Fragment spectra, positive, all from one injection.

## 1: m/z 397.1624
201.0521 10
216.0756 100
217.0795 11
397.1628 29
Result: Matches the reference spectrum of 4-[2-(2,6-dimethoxy-4-prop-2-enylphenoxy)-1-hydroxypropyl]-2-methoxyphenol. Formula C21H26O6, ion [M+Na]+, structure C=CCc1cc(OC)c(OC(C)C(O)c2ccc(O)c(OC)c2)c(OC)c1. Belongs to Lignans, neolignans and related compounds. Retention 373 s.
Peak assignments: 397.1628: C21H26NaO6+ (precursor); 216.0756: C11H13NaO3+•; 201.0521: C10H10NaO3+ (C11H16O3 lost)

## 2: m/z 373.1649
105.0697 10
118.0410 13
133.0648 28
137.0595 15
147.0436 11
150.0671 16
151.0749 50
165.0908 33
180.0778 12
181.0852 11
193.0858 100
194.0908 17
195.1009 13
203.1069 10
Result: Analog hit: 2-(4-Allyl-2,6-dimethoxyphenoxy)-1-(3,4,5-trimethoxyphenyl)-1-propanol | C=CCc1cc(OC)c(OC(C)C(O)c2cc(OC)c(OC)c(OC)c2)c(OC)c1 | [M+H-H2O]+ | delta -28.0313 | -C2H4. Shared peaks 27, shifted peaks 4. That gives C21H25O6+. The formula is firmer than the structure. Retention 376 s.
Peak assignments: 195.1009: C11H15O3+ (C10H10O3 lost); 193.0858: C11H13O3+ (C10H12O3 lost); 181.0852: C10H13O3+ (C11H12O3 lost); 180.0778: C10H12O3+•; 165.0908: C10H13O2+; 151.0749: C9H11O2+; 150.0671: C9H10O2+•; 137.0595: C8H9O2+; 133.0648: C9H9O+; 118.0410: C8H6O+•; 105.0697: C8H9+

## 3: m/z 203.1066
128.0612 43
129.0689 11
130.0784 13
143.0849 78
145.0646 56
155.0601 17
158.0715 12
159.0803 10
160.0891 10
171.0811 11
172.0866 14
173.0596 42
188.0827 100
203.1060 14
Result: Ion formula C13H15O2+; adduct and structure open. Class: Naphthalenes. Possibly formed in the source. (p = 1.00). Retention 378 s.
Peak assignments: 203.1060: C13H15O2+ (precursor); 188.0827: C12H12O2+•; 173.0596: C11H9O2+ (C2H6 lost); 171.0811: C12H11O+ (CH4O lost); 160.0891: C11H12O+•; 159.0803: C11H11O+ (C2H4O lost); 158.0715: C11H10O+•; 145.0646: C10H9O+ (C3H6O lost); 143.0849: C11H11+ (C2H4O2 lost); 130.0784: C10H10+•; 129.0689: C10H9+ (C3H6O2 lost); 128.0612: C10H8+•

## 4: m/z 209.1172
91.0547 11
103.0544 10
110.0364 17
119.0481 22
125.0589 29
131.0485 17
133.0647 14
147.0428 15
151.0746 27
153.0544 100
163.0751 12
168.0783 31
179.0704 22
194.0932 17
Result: C12H17O3+; most likely C12H16O3 as [M+H]+. No structure assigned. Class: Phenol ethers. (p = 0.97). Retention 378 s.
Possible structures for C12H16O3 [M+H]+ (probability): Elemicin, C=CCc1cc(OC)c(OC)c(OC)c1 (55%); gamma-Asarone, C=CCc1cc(OC)c(OC)cc1OC (20%); not listed (25%)
Peak assignments: 194.0932: C11H14O3+•; 179.0704: C10H11O3+ (C2H6 lost); 168.0783: C9H12O3+•; 163.0751: C10H11O2+ (C2H6O lost); 153.0544: C8H9O3+ (C4H8 lost); 151.0746: C9H11O2+ (C3H6O lost); 133.0647: C9H9O+ (C3H8O2 lost); 131.0485: C9H7O+ (C3H10O2 lost); 125.0589: C7H9O2+ (C5H8O lost); 119.0481: C8H7O+ (C4H10O2 lost); 110.0364: C6H6O2+•; 103.0544: C8H7+ (C4H10O3 lost); 91.0547: C7H7+ (C5H10O3 lost)

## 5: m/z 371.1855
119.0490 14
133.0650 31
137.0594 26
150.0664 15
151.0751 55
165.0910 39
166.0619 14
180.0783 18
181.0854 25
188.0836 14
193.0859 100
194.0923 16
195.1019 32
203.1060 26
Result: Ion formula C22H27O5+; adduct and structure open. (p = 0.99). Retention 379 s.
Possible structures for C22H28O6 [M+H-H2O]+ (probability): C=CCc1ccc(OC(C)C(O)c2cc(OC)c(OC)c(OC)c2)c(OC)c1 (10%); C=CCc1cc(OC)c(OC(C)C(O)c2ccc(OC)c(OC)c2)c(OC)c1 (7%); not listed (83%)
Peak assignments: 203.1060: C13H15O2+ (C9H12O3 lost); 195.1019: C11H15O3+ (C11H12O2 lost); 193.0859: C11H13O3+ (C11H14O2 lost); 188.0836: C12H12O2+•; 181.0854: C10H13O3+ (C12H14O2 lost); 180.0783: C10H12O3+•; 166.0619: C9H10O3+•; 165.0910: C10H13O2+; 151.0751: C9H11O2+; 150.0664: C9H10O2+•; 137.0594: C8H9O2+; 133.0650: C9H9O+; 119.0490: C8H7O+

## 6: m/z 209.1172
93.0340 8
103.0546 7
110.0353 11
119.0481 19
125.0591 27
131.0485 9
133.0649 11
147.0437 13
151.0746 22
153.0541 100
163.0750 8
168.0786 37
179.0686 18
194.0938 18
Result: Ion formula C12H17O3+; adduct and structure open. Class: Phenol ethers. (p = 1.00). Retention 380 s.
Peak assignments: 194.0938: C11H14O3+•; 168.0786: C9H12O3+•; 163.0750: C10H11O2+ (C2H6O lost); 153.0541: C8H9O3+ (C4H8 lost); 151.0746: C9H11O2+ (C3H6O lost); 147.0437: C9H7O2+ (C3H10O lost); 133.0649: C9H9O+ (C3H8O2 lost); 131.0485: C9H7O+ (C3H10O2 lost); 125.0591: C7H9O2+ (C5H8O lost); 119.0481: C8H7O+ (C4H10O2 lost); 110.0353: C6H6O2+•; 103.0546: C8H7+ (C4H10O3 lost); 93.0340: C6H5O+ (C6H12O2 lost)

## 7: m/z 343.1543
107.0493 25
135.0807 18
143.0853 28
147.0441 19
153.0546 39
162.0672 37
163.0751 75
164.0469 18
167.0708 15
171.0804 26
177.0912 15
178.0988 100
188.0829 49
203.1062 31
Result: Ion formula C20H23O5+; adduct and structure open. Class: 2-arylbenzofuran flavonoids. (p = 1.00). Retention 383 s.
Peak assignments: 203.1062: C13H15O2+ (C7H8O3 lost); 188.0829: C12H12O2+•; 178.0988: C11H14O2+•; 177.0912: C11H13O2+ (C9H10O3 lost); 171.0804: C12H11O+ (C8H12O4 lost); 167.0708: C9H11O3+ (C11H12O2 lost); 164.0469: C9H8O3+•; 163.0751: C10H11O2+ (C10H12O3 lost); 162.0672: C10H10O2+•; 153.0546: C8H9O3+ (C12H14O2 lost); 147.0441: C9H7O2+ (C11H16O3 lost); 143.0853: C11H11+; 135.0807: C9H11O+; 107.0493: C7H7O+

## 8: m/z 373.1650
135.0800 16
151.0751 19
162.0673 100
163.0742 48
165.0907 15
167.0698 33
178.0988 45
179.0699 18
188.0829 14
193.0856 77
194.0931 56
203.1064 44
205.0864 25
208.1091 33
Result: Ion formula C21H25O6+; adduct and structure open. (p = 0.98). Retention 384 s.
Peak assignments: 208.1091: C12H16O3+•; 205.0864: C12H13O3+ (C9H12O3 lost); 203.1064: C13H15O2+ (C8H10O4 lost); 194.0931: C11H14O3+•; 193.0856: C11H13O3+ (C10H12O3 lost); 188.0829: C12H12O2+•; 179.0699: C10H11O3+ (C11H14O3 lost); 178.0988: C11H14O2+•; 167.0698: C9H11O3+; 165.0907: C10H13O2+; 163.0742: C10H11O2+; 162.0673: C10H10O2+•; 151.0751: C9H11O2+; 135.0800: C9H11O+

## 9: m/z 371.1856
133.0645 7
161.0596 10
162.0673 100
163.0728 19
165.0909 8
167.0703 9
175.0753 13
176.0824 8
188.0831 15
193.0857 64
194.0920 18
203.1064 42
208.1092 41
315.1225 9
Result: C22H27O5+; most likely C22H26O5 as [M+H]+. No structure assigned. (p = 0.92). Retention 384 s.
Possible structures (probability): C=CCc1ccc(OC(C)C(O)c2cc(OC)c(OC)c(OC)c2)c(OC)c1 as [M+H-H2O]+ (7%); C=CCc1cc(OC)c2c(c1)C(C)C(c1cc(OC)c(OC)c(OC)c1)O2 as [M+H]+ (in silico) (6%); C=CCc1cc2c(cc1OC)OC(c1cc(OC)c(OC)c(OC)c1)C2C as [M+H]+ (in silico) (5%); not listed (82%)
Peak assignments: 315.1225: C18H19O5+ (C4H8 lost); 208.1092: C12H16O3+•; 203.1064: C13H15O2+ (C9H12O3 lost); 193.0857: C11H13O3+ (C11H14O2 lost); 188.0831: C12H12O2+•; 175.0753: C11H11O2+ (C11H16O3 lost); 167.0703: C9H11O3+; 165.0909: C10H13O2+; 162.0673: C10H10O2+•; 161.0596: C10H9O2+; 133.0645: C9H9O+

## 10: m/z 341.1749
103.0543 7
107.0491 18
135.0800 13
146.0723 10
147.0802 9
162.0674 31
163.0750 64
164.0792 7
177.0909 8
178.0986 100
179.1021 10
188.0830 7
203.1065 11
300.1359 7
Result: Ion formula C21H25O4+; adduct and structure open. (p = 1.00). Retention 385 s.
Possible structures (probability): Virolin, CC=Cc1ccc(OC(C)C(O)c2ccc(OC)c(OC)c2)c(OC)c1 as [M+H-H2O]+ (30%); C=CCc1cc(OC)c2c(c1)C(C)C(c1ccc(OC)c(OC)c1)O2 as [M+H]+ (5%); C=CCc1cc(OC)cc2c1OC(c1ccc(OC)c(OC)c1)C2C as [M+H]+ (4%); not listed (61%)
Peak assignments: 203.1065: C13H15O2+ (C8H10O2 lost); 178.0986: C11H14O2+•; 177.0909: C11H13O2+ (C10H12O2 lost); 163.0750: C10H11O2+ (C11H14O2 lost); 162.0674: C10H10O2+•; 147.0802: C10H11O+ (C11H14O3 lost); 135.0800: C9H11O+; 107.0491: C7H7O+; 103.0543: C8H7+

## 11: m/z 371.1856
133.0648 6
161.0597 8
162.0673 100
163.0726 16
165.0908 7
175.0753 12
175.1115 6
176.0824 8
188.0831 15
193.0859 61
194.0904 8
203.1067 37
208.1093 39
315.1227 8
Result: Ion formula C22H27O5+; adduct and structure open. (p = 0.99). Retention 386 s.
Peak assignments: 315.1227: C18H19O5+ (C4H8 lost); 208.1093: C12H16O3+•; 203.1067: C13H15O2+ (C9H12O3 lost); 193.0859: C11H13O3+ (C11H14O2 lost); 188.0831: C12H12O2+•; 175.1115: C12H15O+ (C10H12O4 lost); 175.0753: C11H11O2+ (C11H16O3 lost); 165.0908: C10H13O2+; 162.0673: C10H10O2+•; 161.0597: C10H9O2+; 133.0648: C9H9O+

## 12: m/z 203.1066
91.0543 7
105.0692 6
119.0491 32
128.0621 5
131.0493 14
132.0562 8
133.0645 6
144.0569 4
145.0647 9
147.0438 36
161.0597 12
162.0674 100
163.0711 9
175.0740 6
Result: Ion formula C13H15O2+; adduct and structure open. Possibly formed in the source. (p = 1.00). Retention 386 s.
Peak assignments: 162.0674: C10H10O2+•; 161.0597: C10H9O2+ (C3H6 lost); 147.0438: C9H7O2+ (C4H8 lost); 145.0647: C10H9O+ (C3H6O lost); 133.0645: C9H9O+ (C4H6O lost); 131.0493: C9H7O+ (C4H8O lost); 119.0491: C8H7O+ (C5H8O lost); 105.0692: C8H9+ (C5H6O2 lost); 91.0543: C7H7+ (C6H8O2 lost)

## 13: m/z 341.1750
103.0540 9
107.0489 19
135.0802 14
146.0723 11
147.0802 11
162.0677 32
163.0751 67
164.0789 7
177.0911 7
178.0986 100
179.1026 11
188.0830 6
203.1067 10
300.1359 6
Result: Ion formula C21H25O4+; adduct and structure open. (p = 1.00). Retention 386 s.
Possible structures (probability): Virolin, CC=Cc1ccc(OC(C)C(O)c2ccc(OC)c(OC)c2)c(OC)c1 as [M+H-H2O]+ (30%); C=CCc1cc(OC)c2c(c1)C(C)C(c1ccc(OC)c(OC)c1)O2 as [M+H]+ (5%); C=CCc1cc(OC)cc2c1OC(c1ccc(OC)c(OC)c1)C2C as [M+H]+ (4%); not listed (61%)
Peak assignments: 203.1067: C13H15O2+ (C8H10O2 lost); 178.0986: C11H14O2+•; 177.0911: C11H13O2+ (C10H12O2 lost); 163.0751: C10H11O2+ (C11H14O2 lost); 162.0677: C10H10O2+•; 147.0802: C10H11O+ (C11H14O3 lost); 146.0723: C10H10O+•; 135.0802: C9H11O+; 107.0489: C7H7O+; 103.0540: C8H7+

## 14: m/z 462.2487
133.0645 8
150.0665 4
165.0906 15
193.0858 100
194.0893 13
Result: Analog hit: Fragransin B2 | COc1cc(C2OC(c3cc(OC)c(O)c(OC)c3)C(C)C2C)cc(OC)c1O | [M+CH3CN+H]+ | delta +16.0313 | +CH4. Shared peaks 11, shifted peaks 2. Likely C23H32O7, observed as [M+CH3CN+H]+. The formula is firmer than the structure. Retention 390 s.
Peak assignments: 193.0858: C11H13O3+; 165.0906: C10H13O2+; 133.0645: C9H9O+

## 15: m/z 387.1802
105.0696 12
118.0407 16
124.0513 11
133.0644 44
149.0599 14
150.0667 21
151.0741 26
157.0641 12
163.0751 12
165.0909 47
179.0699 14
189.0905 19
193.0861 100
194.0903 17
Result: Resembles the [M+H-H2O]+ spectrum of 2-(4-Allyl-2,6-dimethoxyphenoxy)-1-(3,4,5-trimethoxyphenyl)-1-propanol (C=CCc1cc(OC)c(OC(C)C(O)c2cc(OC)c(OC)c(OC)c2)c(OC)c1, m/z 401.1959); the precursor differs by -CH2. 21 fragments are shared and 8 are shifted. Ion formula C22H27O6+. Treat the relationship as a lead only. Retention 391 s.
Peak assignments: 193.0861: C11H13O3+ (C11H14O3 lost); 179.0699: C10H11O3+; 165.0909: C10H13O2+; 163.0751: C10H11O2+; 150.0667: C9H10O2+•; 149.0599: C9H9O2+; 133.0644: C9H9O+; 124.0513: C7H8O2+•; 118.0407: C8H6O+•; 105.0696: C8H9+

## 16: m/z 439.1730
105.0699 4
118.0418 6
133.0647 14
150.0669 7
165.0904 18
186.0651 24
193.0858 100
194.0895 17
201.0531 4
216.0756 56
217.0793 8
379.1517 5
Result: Ion formula C23H28NaO7+; adduct and structure open. (p = 1.00). Retention 392 s.
Peak assignments: 379.1517: C21H24NaO5+ (C2H4O2 lost); 216.0756: C11H13NaO3+•; 193.0858: C11H13O3+; 186.0651: C10H11NaO2+•; 165.0904: C10H13O2+; 133.0647: C9H9O+; 105.0699: C8H9+

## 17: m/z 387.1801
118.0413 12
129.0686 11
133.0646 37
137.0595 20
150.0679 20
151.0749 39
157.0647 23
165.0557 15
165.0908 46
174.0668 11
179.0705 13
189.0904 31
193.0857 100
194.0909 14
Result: Ion formula C22H27O6+; adduct and structure open. (p = 1.00). Retention 393 s.
Possible structures for C22H28O7 [M+H-H2O]+ (probability): C=CCc1cc(OC)c(OC(C)C(O)c2cc(OC)c(O)c(OC)c2)c(OC)c1 (10%); C=CCc1cc(OC)c(OC(C)C(O)c2cc(O)c(OC)c(OC)c2)c(OC)c1 (6%); not listed (84%)
Peak assignments: 193.0857: C11H13O3+ (C11H14O3 lost); 189.0904: C12H13O2+ (C10H14O4 lost); 179.0705: C10H11O3+; 174.0668: C11H10O2+•; 165.0908: C10H13O2+; 157.0647: C11H9O+; 151.0749: C9H11O2+; 150.0679: C9H10O2+•; 137.0595: C8H9O2+; 133.0646: C9H9O+; 118.0413: C8H6O+•

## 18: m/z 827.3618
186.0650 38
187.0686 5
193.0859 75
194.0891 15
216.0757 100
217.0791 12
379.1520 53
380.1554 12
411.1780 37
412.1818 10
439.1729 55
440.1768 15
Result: No confident match or formula. Retention 393 s.

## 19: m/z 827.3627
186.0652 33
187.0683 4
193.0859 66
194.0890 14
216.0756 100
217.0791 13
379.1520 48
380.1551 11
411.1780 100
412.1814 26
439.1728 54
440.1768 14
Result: Unassigned. Retention 394 s.

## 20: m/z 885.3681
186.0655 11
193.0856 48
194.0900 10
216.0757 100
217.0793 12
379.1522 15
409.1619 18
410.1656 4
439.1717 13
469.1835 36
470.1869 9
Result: Unknown. Retention 395 s.

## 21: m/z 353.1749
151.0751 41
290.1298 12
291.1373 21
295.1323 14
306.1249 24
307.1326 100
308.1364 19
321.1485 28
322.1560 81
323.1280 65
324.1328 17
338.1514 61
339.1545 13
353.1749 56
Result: Ion formula C22H25O4+; adduct and structure open. (p = 0.99). Retention 396 s.
Peak assignments: 353.1749: C22H25O4+ (precursor); 338.1514: C21H22O4+•; 323.1280: C20H19O4+ (C2H6 lost); 322.1560: C21H22O3+•; 321.1485: C21H21O3+ (CH4O lost); 307.1326: C20H19O3+ (C2H6O lost); 306.1249: C20H18O3+•; 295.1323: C19H19O3+ (C3H6O lost); 291.1373: C20H19O2+ (C2H6O2 lost); 290.1298: C20H18O2+•; 151.0751: C9H11O2+

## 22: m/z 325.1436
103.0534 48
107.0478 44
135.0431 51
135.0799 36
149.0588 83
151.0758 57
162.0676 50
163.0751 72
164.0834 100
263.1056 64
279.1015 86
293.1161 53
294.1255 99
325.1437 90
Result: Ion formula C20H21O4+; adduct and structure open. (p = 0.99). Retention 397 s.
Peak assignments: 325.1437: C20H21O4+ (precursor); 294.1255: C19H18O3+•; 293.1161: C19H17O3+ (CH4O lost); 279.1015: C18H15O3+ (C2H6O lost); 263.1056: C18H15O2+ (C2H6O2 lost); 164.0834: C10H12O2+•; 163.0751: C10H11O2+ (C10H10O2 lost); 162.0676: C10H10O2+•; 151.0758: C9H11O2+ (C11H10O2 lost); 149.0588: C9H9O2+ (C11H12O2 lost); 135.0799: C9H11O+ (C11H10O3 lost); 135.0431: C8H7O2+ (C12H14O2 lost); 103.0534: C8H7+

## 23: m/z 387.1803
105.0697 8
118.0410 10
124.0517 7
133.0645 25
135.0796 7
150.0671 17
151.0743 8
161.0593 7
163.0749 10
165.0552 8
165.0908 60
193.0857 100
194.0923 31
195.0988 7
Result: Ion formula C22H27O6+; adduct and structure open. (p = 1.00). Retention 398 s.
Peak assignments: 193.0857: C11H13O3+ (C11H14O3 lost); 165.0908: C10H13O2+; 165.0552: C9H9O3+; 163.0749: C10H11O2+; 161.0593: C10H9O2+; 151.0743: C9H11O2+; 150.0671: C9H10O2+•; 135.0796: C9H11O+; 133.0645: C9H9O+; 118.0410: C8H6O+•; 105.0697: C8H9+

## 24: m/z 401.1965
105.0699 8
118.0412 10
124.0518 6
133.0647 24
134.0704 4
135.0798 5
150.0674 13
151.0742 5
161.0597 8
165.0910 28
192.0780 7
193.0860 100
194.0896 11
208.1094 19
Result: [M+H-H2O]+ of 2-(4-Allyl-2,6-dimethoxyphenoxy)-1-(3,4,5-trimethoxyphenyl)-1-propanol (C23H30O7); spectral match. O(C)c1cc(C(O)C(C)Oc2c(OC)cc(CC=C)cc2OC)cc(OC)c1OC. Belongs to Lignans, neolignans and related compounds. Retention 399 s.
Peak assignments: 208.1094: C12H16O3+•; 193.0860: C11H13O3+ (piece *Oc1c(OC)cc(CC=C)cc1OC); 165.0910: C10H13O2+; 161.0597: C10H9O2+; 151.0742: C9H11O2+; 150.0674: C9H10O2+•; 135.0798: C9H11O+; 133.0647: C9H9O+; 118.0412: C8H6O+•; 105.0699: C8H9+

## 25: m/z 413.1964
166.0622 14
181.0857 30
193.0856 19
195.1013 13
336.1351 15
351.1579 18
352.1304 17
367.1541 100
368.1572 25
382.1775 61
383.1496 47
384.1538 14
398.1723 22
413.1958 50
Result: Ion formula C24H29O6+; adduct and structure open. (p = 0.99). Retention 399 s.
Peak assignments: 413.1958: C24H29O6+ (precursor); 398.1723: C23H26O6+•; 383.1496: C22H23O6+ (C2H6 lost); 382.1775: C23H26O5+•; 367.1541: C22H23O5+ (C2H6O lost); 352.1304: C21H20O5+•; 351.1579: C22H23O4+ (C2H6O2 lost); 336.1351: C21H20O4+•; 195.1013: C11H15O3+; 193.0856: C11H13O3+; 181.0857: C10H13O3+; 166.0622: C9H10O3+•

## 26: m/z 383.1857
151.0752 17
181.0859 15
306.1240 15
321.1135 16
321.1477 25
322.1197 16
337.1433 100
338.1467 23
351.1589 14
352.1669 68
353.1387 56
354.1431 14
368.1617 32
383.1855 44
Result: Ion formula C23H27O5+; adduct and structure open. (p = 0.93). Retention 399 s.
Peak assignments: 383.1855: C23H27O5+ (precursor); 368.1617: C22H24O5+•; 353.1387: C21H21O5+ (C2H6 lost); 352.1669: C22H24O4+•; 351.1589: C22H23O4+ (CH4O lost); 337.1433: C21H21O4+ (C2H6O lost); 322.1197: C20H18O4+•; 321.1477: C21H21O3+ (C2H6O2 lost); 306.1240: C20H18O3+•; 181.0859: C10H13O3+; 151.0752: C9H11O2+

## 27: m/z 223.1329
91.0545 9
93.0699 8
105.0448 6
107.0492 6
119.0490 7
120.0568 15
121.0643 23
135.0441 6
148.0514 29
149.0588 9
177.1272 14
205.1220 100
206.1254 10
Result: C13H19O3+; most likely C13H18O3 as [M+H]+. No structure assigned. (p = 0.96). Retention 402 s.
Possible structures for C13H18O3 [M+H]+ (probability): 1-(2,6-dihydroxy-4-pentylphenyl)ethanone, CCCCCc1cc(O)c(C(C)=O)c(O)c1 (6%); 2-hydroxy-3-methyl-5-(3-methylbutyl)benzoic acid, Cc1cc(CCC(C)C)cc(C(=O)O)c1O (4%); 1-(2,4-dihydroxy-3-pentylphenyl)ethanone, CCCCCc1c(O)ccc(C(C)=O)c1O (3%); not listed (87%)
Peak assignments: 205.1220: C13H17O2+ (H2O lost); 177.1272: C12H17O+ (CH2O2 lost); 149.0588: C9H9O2+ (C4H10O lost); 148.0514: C9H8O2+•; 135.0441: C8H7O2+ (C5H12O lost); 121.0643: C8H9O+ (C5H10O2 lost); 120.0568: C8H8O+•; 119.0490: C8H7O+ (C5H12O2 lost); 107.0492: C7H7O+ (C6H12O2 lost); 93.0699: C7H9+ (C6H10O3 lost); 91.0545: C7H7+ (C6H12O3 lost)

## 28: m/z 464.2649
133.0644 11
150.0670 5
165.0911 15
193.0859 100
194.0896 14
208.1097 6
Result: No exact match. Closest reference: 2-(4-Allyl-2,6-dimethoxyphenoxy)-1-(3,4,5-trimethoxyphenyl)-1-propanol, C=CCc1cc(OC)c(OC(C)C(O)c2cc(OC)c(OC)c(OC)c2)c(OC)c1 ([M+NH4]+ 436.2330), shifted by +28.0313 (+C2H4). (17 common, 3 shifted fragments) Formula C25H34O7, [M+NH4]+. The scaffold is a hypothesis. Retention 402 s.
Peak assignments: 193.0859: C11H13O3+; 165.0911: C10H13O2+; 133.0644: C9H9O+

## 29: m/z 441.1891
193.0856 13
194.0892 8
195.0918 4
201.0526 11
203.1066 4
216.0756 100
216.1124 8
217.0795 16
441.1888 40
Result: Level 3: C23H30O7 | [M+Na]+ | 2-(4-Allyl-2,6-dimethoxyphenoxy)-1-(3,4,5-trimethoxyphenyl)-1-propanol or isomer | COc1cc(CC=C)cc(OC)c1OC(C)C(O)c1cc(OC)c(OC)c(OC)c1. Belongs to Lignans, neolignans and related compounds. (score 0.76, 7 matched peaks). Retention 402 s.
Peak assignments: 441.1888: C23H30NaO7+ (precursor); 216.0756: C11H13NaO3+•; 201.0526: C10H10NaO3+

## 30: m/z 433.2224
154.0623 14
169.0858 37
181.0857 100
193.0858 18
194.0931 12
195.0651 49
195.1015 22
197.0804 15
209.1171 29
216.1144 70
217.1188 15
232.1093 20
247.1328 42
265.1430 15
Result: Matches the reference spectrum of 3,4-dimethyl-2,5-bis(3,4,5-trimethoxyphenyl)oxolane. Formula C24H32O7, ion [M+H]+, structure COc1cc(C2OC(c3cc(OC)c(OC)c(OC)c3)C(C)C2C)cc(OC)c1OC. Belongs to Furanoid lignans. Retention 405 s.
Peak assignments: 265.1430: C15H21O4+ (piece *C1OC(c2cc(OC)c(OC)c(OC)c2)C(C)C1C); 247.1328: C15H19O3+ (C9H14O4 lost); 232.1093: C14H16O3+•; 216.1144: C14H16O2+•; 209.1171: C12H17O3+; 197.0804: C10H13O4+; 195.1015: C11H15O3+; 195.0651: C10H11O4+; 194.0931: C11H14O3+•; 193.0858: C11H13O3+; 181.0857: C10H13O3+; 169.0858: C9H13O3+ (piece *c1cc(OC)c(OC)c(OC)c1); 154.0623: C8H10O3+•

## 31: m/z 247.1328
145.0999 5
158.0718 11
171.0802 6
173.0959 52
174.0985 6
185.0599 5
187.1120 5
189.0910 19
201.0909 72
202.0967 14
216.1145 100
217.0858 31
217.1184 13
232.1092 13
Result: Ion formula C15H19O3+; adduct and structure open. Class: Naphthalenes. (p = 1.00). Retention 406 s.
Peak assignments: 232.1092: C14H16O3+•; 217.0858: C13H13O3+ (C2H6 lost); 216.1145: C14H16O2+•; 201.0909: C13H13O2+ (C2H6O lost); 189.0910: C12H13O2+ (C3H6O lost); 187.1120: C13H15O+ (C2H4O2 lost); 185.0599: C12H9O2+ (C3H10O lost); 173.0959: C12H13O+ (C3H6O2 lost); 171.0802: C12H11O+ (C3H8O2 lost); 158.0718: C11H10O+•

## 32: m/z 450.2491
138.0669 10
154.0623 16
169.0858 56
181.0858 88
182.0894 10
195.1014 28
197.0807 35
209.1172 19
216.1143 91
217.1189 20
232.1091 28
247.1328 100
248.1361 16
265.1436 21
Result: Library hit: 3,4-dimethyl-2,5-bis(3,4,5-trimethoxyphenyl)oxolane; C24H32O7; [M+NH4]+; COc1cc(C2OC(c3cc(OC)c(OC)c(OC)c3)C(C)C2C)cc(OC)c1OC. (Lignans, neolignans and related compounds / Furanoid lignans). Retention 407 s.
Peak assignments: 265.1436: C15H21O4+ (piece *C1OC(c2cc(OC)c(OC)c(OC)c2)C(C)C1C); 247.1328: C15H19O3+; 232.1091: C14H16O3+•; 216.1143: C14H16O2+•; 209.1172: C12H17O3+; 197.0807: C10H13O4+; 195.1014: C11H15O3+; 181.0858: C10H13O3+; 169.0858: C9H13O3+ (piece *c1cc(OC)c(OC)c(OC)c1); 154.0623: C8H10O3+•

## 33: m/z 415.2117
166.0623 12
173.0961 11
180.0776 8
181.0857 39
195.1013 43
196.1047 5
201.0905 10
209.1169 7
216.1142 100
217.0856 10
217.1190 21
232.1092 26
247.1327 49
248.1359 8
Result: 3,4-dimethyl-2,5-bis(3,4,5-trimethoxyphenyl)oxolane, C24H32O7, [M+H-H2O]+, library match (level 2). SMILES COc1cc(C2OC(c3cc(OC)c(OC)c(OC)c3)C(C)C2C)cc(OC)c1OC. Belongs to Lignans, neolignans and related compounds / Furanoid lignans. Retention 407 s.
Peak assignments: 247.1327: C15H19O3+ (C9H12O3 lost); 232.1092: C14H16O3+•; 217.0856: C13H13O3+ (C11H18O3 lost); 216.1142: C14H16O2+•; 209.1169: C12H17O3+; 201.0905: C13H13O2+; 195.1013: C11H15O3+; 181.0857: C10H13O3+; 173.0961: C12H13O+; 166.0623: C9H10O3+•

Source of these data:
Source given for the study: food metagenome
Instrument: maXis
Sample: material: Nutmeg_dried; method: C18 reverse phase UHPLC, ESI positive, Bruker maXis impact HD; food category: food_source_plant; setting: solid material, frozen; extract: ethanol-water (19:1)
Data set: GFOP - Food - Beverage - Data set 1
